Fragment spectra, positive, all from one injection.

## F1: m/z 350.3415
strong (>30%): 350.3411 [precursor]
medium (5-30%): 112.0763 [C6H10NO+] 154.1228 [C9H16NO+ loss of C14H28] 182.1534 [C11H20NO+ loss of C12H24] 196.1706 [C12H22NO+ loss of C11H22] 252.2335 [C16H30NO+ loss of C7H14] 348.3246
weak (<5%): 168.1363 210.1852 [C13H24NO+ loss of C10H20] 294.2744
Interpretation: Composition C23H44NO+; not identified further. Elutes at 13.6 min.

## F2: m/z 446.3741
strong (>30%): 165.0912 [C10H13O2+]
medium (5-30%): 164.0828 [C8H10N3O+] 166.0950 177.0909 [C11H13O2+] 189.0887 191.1055 [C10H13N3O+•] 203.1073 [C13H15O2+] 205.1233 [C13H17O2+] 428.3638 [C27H46N3O+ loss of H2O] 429.3659
Interpretation: C27H48N3O2+ fits the precursor and fragments; [M+H]+ of C27H47N3O2. Structure not assigned. Elutes at 13.1 min.

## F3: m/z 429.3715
strong (>30%): 165.0907 [C10H13O2+]
medium (5-30%): 149.0960 [C10H13O+] 163.1115 [C11H15O+] 166.0938 167.0699 177.0914 [C11H13O2+] 191.1057 [C12H15O2+] 205.1225 [C13H17O2+] 219.1360 429.3705 [precursor]
Interpretation: Composition C29H49O2+; not identified further. Likely class: Prenol lipids. Elutes at 14.4 min.
Ranked candidates for C29H48O2 [M+H]+: Cc1c(C)c2c(c(C)c1O)CCC(C)(C=CCC(C)CCCC(C)CCCC(C)C)O2 0.26 | none of these 0.74

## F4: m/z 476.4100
strong (>30%): 137.0604 [C8H9O2+] 154.0842
medium (5-30%): 73.9773 101.0759 138.0629 161.0573 167.0714 [C9H11O3+] 313.2462 374.3449 [C25H44NO+ loss of C5H10O2] 476.4079 [precursor]
Interpretation: Composition C30H54NO3+; not identified further. Likely class: Phenols. Elutes at 13.8 min.

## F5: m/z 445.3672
strong (>30%): 165.0915 [C10H13O2+]
medium (5-30%): 137.0954 [C9H13O+] 149.0973 [C10H13O+] 163.1112 [C11H15O+] 164.0825 [C10H12O2+•] 166.0950 203.1038 205.1230 [C13H17O2+] 231.1353 428.3652
Interpretation: Composition C29H49O3+; not identified further. Elutes at 13.2 min.
Ranked candidates for C29H48O3 [M+H]+: Cc1c(C)c2c(c(C)c1O)CC(=O)C(C)(CCCC(C)CCCC(C)CCCC(C)C)O2 0.07 | Cc1c(C)c2c(c(C)c1O)CCC(C)(CCCC(C)CCCC(C)CCCC(C)C=O)O2 (in silico) 0.05 | none of these 0.88

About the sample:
Organism or sample type: Homo sapiens
Acquired on: maXis
Study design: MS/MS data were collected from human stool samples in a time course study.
Material: stool
Method: maXis instrument, MS/MS
Data set: Human Stool Study from Human Stool
Tags: Human, Time Course, Stool
MassIVE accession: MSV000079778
